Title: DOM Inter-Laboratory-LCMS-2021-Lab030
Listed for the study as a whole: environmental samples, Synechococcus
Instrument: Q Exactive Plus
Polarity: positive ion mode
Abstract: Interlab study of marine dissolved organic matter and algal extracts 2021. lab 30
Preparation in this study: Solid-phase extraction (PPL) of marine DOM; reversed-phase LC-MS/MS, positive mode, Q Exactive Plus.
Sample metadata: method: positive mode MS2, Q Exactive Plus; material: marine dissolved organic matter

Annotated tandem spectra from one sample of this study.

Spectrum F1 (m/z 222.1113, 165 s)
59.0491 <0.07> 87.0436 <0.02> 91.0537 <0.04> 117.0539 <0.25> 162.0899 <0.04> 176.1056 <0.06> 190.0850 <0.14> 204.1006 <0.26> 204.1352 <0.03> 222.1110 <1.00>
Ion formula C12H16NO3+; adduct and structure open. Estimated probability 1.00.
Peaks: m/z 59.0491 C3H7O+; m/z 87.0436 C4H7O2+; m/z 91.0537 C7H7+; m/z 117.0539 C5H9O3+; m/z 162.0899 C10H12NO+; m/z 176.1056 C11H14NO+; m/z 190.0850 C11H12NO2+; m/z 204.1006 C12H14NO2+; m/z 222.1110 C12H16NO3+ precursor

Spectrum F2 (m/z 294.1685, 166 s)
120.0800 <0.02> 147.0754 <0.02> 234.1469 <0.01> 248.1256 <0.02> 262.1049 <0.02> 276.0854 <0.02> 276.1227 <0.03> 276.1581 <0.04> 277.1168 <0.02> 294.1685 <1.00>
Ion formula C16H24NO4+; adduct and structure open. Estimated probability 1.00.
Peaks: m/z 120.0800 C8H10N+; m/z 234.1469 C14H20NO2+; m/z 276.1581 C16H22NO3+; m/z 294.1685 C16H24NO4+ precursor

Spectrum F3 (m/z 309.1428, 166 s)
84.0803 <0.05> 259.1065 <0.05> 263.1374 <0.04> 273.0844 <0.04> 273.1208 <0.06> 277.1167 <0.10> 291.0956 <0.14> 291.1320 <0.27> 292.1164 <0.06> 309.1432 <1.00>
Ion formula C15H21N2O5+; adduct and structure open. Estimated probability 1.00.
Peaks: m/z 84.0803 C5H10N+; m/z 259.1065 C14H15N2O3+; m/z 263.1374 C14H19N2O3+; m/z 273.1208 C15H17N2O3+; m/z 277.1167 C14H17N2O4+; m/z 291.1320 C15H19N2O4+; m/z 292.1164 C15H18NO5+; m/z 309.1432 C15H21N2O5+ precursor

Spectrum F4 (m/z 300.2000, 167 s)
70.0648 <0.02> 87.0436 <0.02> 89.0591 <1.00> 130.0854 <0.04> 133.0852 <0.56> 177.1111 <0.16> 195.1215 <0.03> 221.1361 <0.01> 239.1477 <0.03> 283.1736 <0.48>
C12H26O7, seen as [M+NH4]+; assigned to Hexaethylene glycol, OCCOCCOCCOCCOCCOCCO. Class: Organooxygen compounds. Estimated probability 0.95.
Chance of each structure for C12H26O7 [M+NH4]+: Hexaethylene glycol, OCCOCCOCCOCCOCCOCCO 95%; something else 5%
Peaks: m/z 89.0591 C4H9O2+; m/z 133.0852 C6H13O3+; m/z 283.1736 C12H27O7+

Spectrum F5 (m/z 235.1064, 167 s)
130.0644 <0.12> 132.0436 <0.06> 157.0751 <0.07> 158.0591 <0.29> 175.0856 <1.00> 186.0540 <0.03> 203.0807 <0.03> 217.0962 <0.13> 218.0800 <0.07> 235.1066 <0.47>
Ion C12H15N2O3+, likely [M+H]+ of C12H14N2O3; structure open. Estimated probability 0.93.
Chance of each structure for C12H14N2O3 [M+H]+: COC(=O)C(N)CC1C(=O)Nc2ccccc21 (in silico) 15%; COC(=O)CC1c2ccccc2NC(=O)C1N 5%; COC(=O)C1CC2c3ccccc3NOC2N1 5%; COC(=O)C1CC2(O)c3ccccc3NC2N1 5%; something else 70%
Peaks: m/z 130.0644 C9H8N+; m/z 132.0436 C8H6NO+; m/z 157.0751 C10H9N2+; m/z 158.0591 C10H8NO+; m/z 175.0856 C10H11N2O+; m/z 217.0962 C12H13N2O2+; m/z 218.0800 C12H12NO3+; m/z 235.1066 C12H15N2O3+ precursor

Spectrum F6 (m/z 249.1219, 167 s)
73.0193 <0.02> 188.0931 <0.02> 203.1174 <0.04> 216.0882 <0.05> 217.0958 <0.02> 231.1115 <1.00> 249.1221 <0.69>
Ion formula C13H17N2O3+; adduct and structure open. Estimated probability 1.00.
Peaks: m/z 231.1115 C13H15N2O2+; m/z 249.1221 C13H17N2O3+ precursor

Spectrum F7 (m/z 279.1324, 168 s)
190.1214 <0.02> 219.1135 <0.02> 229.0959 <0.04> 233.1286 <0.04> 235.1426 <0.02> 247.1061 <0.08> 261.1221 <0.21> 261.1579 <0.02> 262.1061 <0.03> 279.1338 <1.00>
Ion formula C14H19N2O4+; adduct and structure open. Estimated probability 0.95.
Peaks: m/z 190.1214 C12H16NO+; m/z 229.0959 C13H13N2O2+; m/z 235.1426 C13H19N2O2+; m/z 247.1061 C13H15N2O3+; m/z 261.1221 C14H17N2O3+; m/z 262.1061 C14H16NO4+; m/z 279.1338 C14H19N2O4+ precursor

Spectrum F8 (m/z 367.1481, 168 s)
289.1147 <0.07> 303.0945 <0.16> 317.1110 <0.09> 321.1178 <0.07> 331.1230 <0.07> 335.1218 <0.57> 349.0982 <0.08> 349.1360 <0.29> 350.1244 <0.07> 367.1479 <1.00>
Ion formula C17H23N2O7+; adduct and structure open. This ion alone may not settle the call. Estimated probability 0.92.
Peaks: m/z 289.1147 C12H19NO7+•; m/z 317.1110 C16H17N2O5+; m/z 321.1178 C16H19NO6+•; m/z 335.1218 C16H19N2O6+; m/z 367.1479 C17H23N2O7+ precursor

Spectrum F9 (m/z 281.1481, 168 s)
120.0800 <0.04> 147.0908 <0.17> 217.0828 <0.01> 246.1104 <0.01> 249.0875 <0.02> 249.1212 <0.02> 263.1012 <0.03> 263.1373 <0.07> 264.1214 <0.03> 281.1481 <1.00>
Ion formula C14H21N2O4+; adduct and structure open. Estimated probability 0.94.
Peaks: m/z 120.0800 C8H10N+; m/z 147.0908 C9H11N2+; m/z 246.1104 C14H16NO3+; m/z 249.1212 C13H17N2O3+; m/z 263.1373 C14H19N2O3+; m/z 264.1214 C14H18NO4+; m/z 281.1481 C14H21N2O4+ precursor

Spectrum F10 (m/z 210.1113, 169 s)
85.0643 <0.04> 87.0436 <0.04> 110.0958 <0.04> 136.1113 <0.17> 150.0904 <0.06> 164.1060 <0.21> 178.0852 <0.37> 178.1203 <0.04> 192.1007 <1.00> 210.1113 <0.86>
Ion C11H16NO3+, likely [M+H]+ of C11H15NO3; structure open. Estimated probability 0.93.
Peaks: m/z 85.0643 C5H9O+; m/z 136.1113 C9H14N+; m/z 150.0904 C9H12NO+; m/z 164.1060 C10H14NO+; m/z 178.0852 C10H12NO2+; m/z 192.1007 C11H14NO2+; m/z 210.1113 C11H16NO3+ precursor

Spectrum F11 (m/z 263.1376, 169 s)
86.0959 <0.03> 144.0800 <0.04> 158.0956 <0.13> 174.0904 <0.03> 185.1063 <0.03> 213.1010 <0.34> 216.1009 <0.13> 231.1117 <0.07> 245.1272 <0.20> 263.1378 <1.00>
Ion formula C14H19N2O3+; adduct and structure open. Estimated probability 1.00.
Peaks: m/z 86.0959 C5H12N+; m/z 144.0800 C10H10N+; m/z 158.0956 C11H12N+; m/z 174.0904 C11H12NO+; m/z 185.1063 C12H13N2+; m/z 213.1010 C13H13N2O+; m/z 216.1009 C13H14NO2+; m/z 231.1117 C13H15N2O2+; m/z 245.1272 C14H17N2O2+; m/z 263.1378 C14H19N2O3+ precursor

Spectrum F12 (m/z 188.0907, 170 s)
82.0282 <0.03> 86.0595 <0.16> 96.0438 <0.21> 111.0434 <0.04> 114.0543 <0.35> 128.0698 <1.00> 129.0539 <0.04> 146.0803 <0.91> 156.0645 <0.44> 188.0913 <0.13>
Ion formula C8H14NO4+; adduct and structure open. Estimated probability 1.00.
Peaks: m/z 86.0595 C4H8NO+; m/z 96.0438 C5H6NO+; m/z 111.0434 C6H7O2+; m/z 114.0543 C5H8NO2+; m/z 128.0698 C6H10NO2+; m/z 146.0803 C6H12NO3+; m/z 156.0645 C7H10NO3+; m/z 188.0913 C8H14NO4+ precursor

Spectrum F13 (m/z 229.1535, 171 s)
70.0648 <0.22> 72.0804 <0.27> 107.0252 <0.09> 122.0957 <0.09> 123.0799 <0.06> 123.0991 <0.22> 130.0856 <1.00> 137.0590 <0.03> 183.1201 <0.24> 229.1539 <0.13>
Ion C11H21N2O3+, likely [M+H]+ of C11H20N2O3; structure open. Class: Carboxylic acids and derivatives. Estimated probability 0.93.
Peaks: m/z 70.0648 C4H8N+; m/z 72.0804 C4H10N+; m/z 122.0957 C8H12N+; m/z 123.0799 C8H11O+; m/z 130.0856 C6H12NO2+; m/z 229.1539 C11H21N2O3+ precursor

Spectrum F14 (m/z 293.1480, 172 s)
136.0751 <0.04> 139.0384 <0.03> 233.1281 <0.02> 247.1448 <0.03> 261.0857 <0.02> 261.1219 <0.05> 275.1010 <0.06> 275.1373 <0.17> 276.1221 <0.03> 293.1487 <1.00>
Ion formula C15H21N2O4+; adduct and structure open. May be an in-source fragment. Estimated probability 0.97.
Peaks: m/z 136.0751 C8H10NO+; m/z 139.0384 C7H7O3+; m/z 261.1219 C14H17N2O3+; m/z 275.1373 C15H19N2O3+; m/z 276.1221 C15H18NO4+; m/z 293.1487 C15H21N2O4+ precursor

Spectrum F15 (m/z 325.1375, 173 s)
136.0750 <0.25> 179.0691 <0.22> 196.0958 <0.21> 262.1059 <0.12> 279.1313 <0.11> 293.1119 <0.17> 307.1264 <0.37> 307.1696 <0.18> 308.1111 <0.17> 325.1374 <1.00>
Ion C15H21N2O6+, likely [M+H]+ of C15H20N2O6; structure open. Class: Carboxylic acids and derivatives. Estimated probability 0.91.
Chance of each structure for C15H20N2O6 [M+H]+: COC(=O)C(Cc1ccc(O)cc1)NC(=O)CCC(N)C(=O)O (in silico) 19%; something else 81%
Peaks: m/z 136.0750 C8H10NO+; m/z 179.0691 C10H11O3+; m/z 196.0958 C10H14NO3+; m/z 262.1059 C14H16NO4+; m/z 279.1313 C14H19N2O4+; m/z 293.1119 C14H17N2O5+; m/z 307.1264 C15H19N2O5+; m/z 308.1111 C15H18NO6+; m/z 325.1374 C15H21N2O6+ precursor

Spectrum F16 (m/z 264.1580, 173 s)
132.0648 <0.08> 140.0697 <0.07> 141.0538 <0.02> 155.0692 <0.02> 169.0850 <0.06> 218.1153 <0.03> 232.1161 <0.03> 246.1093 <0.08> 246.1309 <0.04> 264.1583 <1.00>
Ion formula C15H22NO3+; adduct and structure open. Estimated probability 0.91.
Peaks: m/z 132.0648 C5H10NO3+; m/z 140.0697 C7H10NO2+; m/z 141.0538 C7H9O3+; m/z 155.0692 C8H11O3+; m/z 169.0850 C9H13O3+; m/z 218.1153 C13H16NO2+; m/z 264.1583 C15H22NO3+ precursor

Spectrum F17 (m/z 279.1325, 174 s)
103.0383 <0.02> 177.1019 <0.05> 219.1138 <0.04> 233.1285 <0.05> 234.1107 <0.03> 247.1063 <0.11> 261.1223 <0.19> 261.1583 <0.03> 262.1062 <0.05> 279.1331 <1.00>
Ion formula probably C14H19N2O4+. Estimated probability 0.86.
Peaks: m/z 103.0383 C4H7O3+; m/z 177.1019 C10H13N2O+; m/z 234.1107 C13H16NO3+; m/z 247.1063 C13H15N2O3+; m/z 261.1223 C14H17N2O3+; m/z 262.1062 C14H16NO4+; m/z 279.1331 C14H19N2O4+ precursor

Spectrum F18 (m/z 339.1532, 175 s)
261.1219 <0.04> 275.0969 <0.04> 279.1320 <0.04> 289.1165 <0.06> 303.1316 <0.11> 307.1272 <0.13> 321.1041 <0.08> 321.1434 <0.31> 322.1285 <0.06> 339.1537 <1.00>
Ion formula C16H23N2O6+; adduct and structure open. Estimated probability 0.94.
Chance of each structure for C16H22N2O6 [M+H]+: Pyriferine b, C=C1CCC(OC)C(=O)C1=C(O)C1(C)NC(=O)CCC(N)C(=O)O1 13%; something else 87%
Peaks: m/z 261.1219 C14H17N2O3+; m/z 279.1320 C14H19N2O4+; m/z 289.1165 C15H17N2O4+; m/z 303.1316 C16H19N2O4+; m/z 307.1272 C15H19N2O5+; m/z 321.1434 C16H21N2O5+; m/z 339.1537 C16H23N2O6+ precursor

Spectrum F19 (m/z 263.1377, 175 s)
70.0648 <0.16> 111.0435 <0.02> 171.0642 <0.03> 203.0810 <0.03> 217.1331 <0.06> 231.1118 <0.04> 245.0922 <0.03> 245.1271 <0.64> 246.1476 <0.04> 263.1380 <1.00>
Ion formula C14H19N2O3+; adduct and structure open. May be an in-source fragment. Estimated probability 0.99.
Peaks: m/z 70.0648 C4H8N+; m/z 203.0810 C11H11N2O2+; m/z 217.1331 C13H17N2O+; m/z 231.1118 C13H15N2O2+; m/z 245.1271 C14H17N2O2+; m/z 263.1380 C14H19N2O3+ precursor

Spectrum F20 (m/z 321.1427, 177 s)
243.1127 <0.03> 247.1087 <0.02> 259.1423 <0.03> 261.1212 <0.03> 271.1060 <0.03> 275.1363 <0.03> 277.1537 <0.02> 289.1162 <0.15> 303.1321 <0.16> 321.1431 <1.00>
Ion formula C16H21N2O5+; adduct and structure open. Estimated probability 1.00.
Peaks: m/z 259.1423 C15H19N2O2+; m/z 261.1212 C14H17N2O3+; m/z 271.1060 C15H15N2O3+; m/z 277.1537 C15H21N2O3+; m/z 289.1162 C15H17N2O4+; m/z 303.1321 C16H19N2O4+; m/z 321.1431 C16H21N2O5+ precursor

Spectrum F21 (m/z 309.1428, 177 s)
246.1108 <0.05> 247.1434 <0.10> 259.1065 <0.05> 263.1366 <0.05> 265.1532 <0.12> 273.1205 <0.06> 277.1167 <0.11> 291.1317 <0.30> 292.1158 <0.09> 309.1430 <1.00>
Ion formula C15H21N2O5+; adduct and structure open. Estimated probability 1.00.
Peaks: m/z 246.1108 C14H16NO3+; m/z 247.1434 C14H19N2O2+; m/z 259.1065 C14H15N2O3+; m/z 263.1366 C14H19N2O3+; m/z 265.1532 C14H21N2O3+; m/z 277.1167 C14H17N2O4+; m/z 291.1317 C15H19N2O4+; m/z 292.1158 C15H18NO5+; m/z 309.1430 C15H21N2O5+ precursor

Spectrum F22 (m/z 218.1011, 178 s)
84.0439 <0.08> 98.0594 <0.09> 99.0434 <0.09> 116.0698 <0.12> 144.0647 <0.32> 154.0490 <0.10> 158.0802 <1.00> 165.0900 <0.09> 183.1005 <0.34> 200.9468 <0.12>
Ion formula C9H16NO5+; adduct and structure open. Class: Carboxylic acids and derivatives. Estimated probability 1.00.
Peaks: m/z 84.0439 C4H6NO+; m/z 98.0594 C5H8NO+; m/z 99.0434 C5H7O2+; m/z 116.0698 C5H10NO2+; m/z 144.0647 C6H10NO3+; m/z 154.0490 C7H8NO3+; m/z 158.0802 C7H12NO3+

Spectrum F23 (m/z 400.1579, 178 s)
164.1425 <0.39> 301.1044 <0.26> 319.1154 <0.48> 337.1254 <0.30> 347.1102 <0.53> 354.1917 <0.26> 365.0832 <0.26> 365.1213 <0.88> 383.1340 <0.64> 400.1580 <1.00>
Ion formula C18H26NO9+; adduct and structure open. Estimated probability 1.00.
Peaks: m/z 164.1425 C11H18N+; m/z 301.1044 C17H17O5+; m/z 319.1154 C17H19O6+; m/z 337.1254 C17H21O7+; m/z 347.1102 C18H19O7+; m/z 365.1213 C18H21O8+; m/z 400.1580 C18H26NO9+ precursor

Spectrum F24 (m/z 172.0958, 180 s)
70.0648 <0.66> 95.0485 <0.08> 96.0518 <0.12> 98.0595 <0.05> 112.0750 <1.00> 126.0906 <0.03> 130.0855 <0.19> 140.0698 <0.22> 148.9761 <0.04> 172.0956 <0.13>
Ion formula C8H14NO3+; adduct and structure open. Estimated probability 1.00.
Peaks: m/z 70.0648 C4H8N+; m/z 95.0485 C6H7O+; m/z 98.0595 C5H8NO+; m/z 112.0750 C6H10NO+; m/z 130.0855 C6H12NO2+; m/z 140.0698 C7H10NO2+; m/z 172.0956 C8H14NO3+ precursor

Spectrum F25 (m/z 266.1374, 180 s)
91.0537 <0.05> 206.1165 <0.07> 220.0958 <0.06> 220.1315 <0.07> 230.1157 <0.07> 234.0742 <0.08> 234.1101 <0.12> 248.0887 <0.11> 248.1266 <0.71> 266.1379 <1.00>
Ion formula C14H20NO4+; adduct and structure open. Estimated probability 1.00.
Peaks: m/z 91.0537 C7H7+; m/z 206.1165 C12H16NO2+; m/z 220.0958 C12H14NO3+; m/z 220.1315 C13H18NO2+; m/z 230.1157 C14H16NO2+; m/z 248.1266 C14H18NO3+; m/z 266.1379 C14H20NO4+ precursor

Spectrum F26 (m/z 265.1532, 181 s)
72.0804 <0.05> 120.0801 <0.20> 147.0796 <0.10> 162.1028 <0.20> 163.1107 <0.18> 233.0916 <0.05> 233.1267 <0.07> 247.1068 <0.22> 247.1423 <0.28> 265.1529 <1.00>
Ion C14H21N2O3+, likely [M+H]+ of C14H20N2O3; structure open. Class: Carboxylic acids and derivatives. Estimated probability 0.91.
Peaks: m/z 72.0804 C4H10N+; m/z 120.0801 C8H10N+; m/z 147.0796 C10H11O+; m/z 162.1028 C11H14O+•; m/z 163.1107 C11H15O+; m/z 233.1267 C13H17N2O2+; m/z 247.1423 C14H19N2O2+; m/z 265.1529 C14H21N2O3+ precursor

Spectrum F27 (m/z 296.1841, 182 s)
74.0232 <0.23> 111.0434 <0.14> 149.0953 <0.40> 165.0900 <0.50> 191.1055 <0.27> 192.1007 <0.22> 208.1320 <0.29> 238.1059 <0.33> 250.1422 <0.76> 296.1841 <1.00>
Ion formula C16H26NO4+; adduct and structure open. Estimated probability 0.99.
Peaks: m/z 74.0232 C2H4NO2+; m/z 111.0434 C6H7O2+; m/z 149.0953 C10H13O+; m/z 165.0900 C10H13O2+; m/z 191.1055 C12H15O2+; m/z 192.1007 C11H14NO2+; m/z 208.1320 C12H18NO2+; m/z 238.1059 C12H16NO4+; m/z 250.1422 C14H20NO3+; m/z 296.1841 C16H26NO4+ precursor

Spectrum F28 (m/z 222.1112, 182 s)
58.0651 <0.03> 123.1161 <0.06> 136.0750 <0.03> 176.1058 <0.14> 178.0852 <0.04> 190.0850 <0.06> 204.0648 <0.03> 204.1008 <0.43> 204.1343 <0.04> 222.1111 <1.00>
Ion C12H16NO3+, likely [M+H]+ of C12H15NO3; structure open. Estimated probability 0.78.
Peaks: m/z 58.0651 C3H8N+; m/z 123.1161 C9H15+; m/z 136.0750 C8H10NO+; m/z 176.1058 C11H14NO+; m/z 178.0852 C10H12NO2+; m/z 190.0850 C11H12NO2+; m/z 204.1008 C12H14NO2+; m/z 222.1111 C12H16NO3+ precursor

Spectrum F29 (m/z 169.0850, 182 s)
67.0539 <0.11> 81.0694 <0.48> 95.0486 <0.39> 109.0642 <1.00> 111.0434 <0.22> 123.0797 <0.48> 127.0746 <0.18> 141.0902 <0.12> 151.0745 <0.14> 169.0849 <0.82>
Ion formula C9H13O3+; adduct and structure open. Estimated probability 1.00.
Peaks: m/z 67.0539 C5H7+; m/z 81.0694 C6H9+; m/z 95.0486 C6H7O+; m/z 109.0642 C7H9O+; m/z 111.0434 C6H7O2+; m/z 123.0797 C8H11O+; m/z 127.0746 C7H11O2+; m/z 141.0902 C8H13O2+; m/z 151.0745 C9H11O2+; m/z 169.0849 C9H13O3+ precursor

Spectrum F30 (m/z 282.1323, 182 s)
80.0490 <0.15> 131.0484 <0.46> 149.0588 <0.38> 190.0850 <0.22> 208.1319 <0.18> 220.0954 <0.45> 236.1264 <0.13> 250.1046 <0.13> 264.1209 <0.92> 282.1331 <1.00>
Ion C14H20NO5+, likely [M+H]+ of C14H19NO5; structure open. Estimated probability 0.97.
Peaks: m/z 80.0490 C5H6N+; m/z 131.0484 C9H7O+; m/z 149.0588 C9H9O2+; m/z 190.0850 C11H12NO2+; m/z 208.1319 C12H18NO2+; m/z 220.0954 C12H14NO3+; m/z 236.1264 C13H18NO3+; m/z 264.1209 C14H18NO4+; m/z 282.1331 C14H20NO5+ precursor
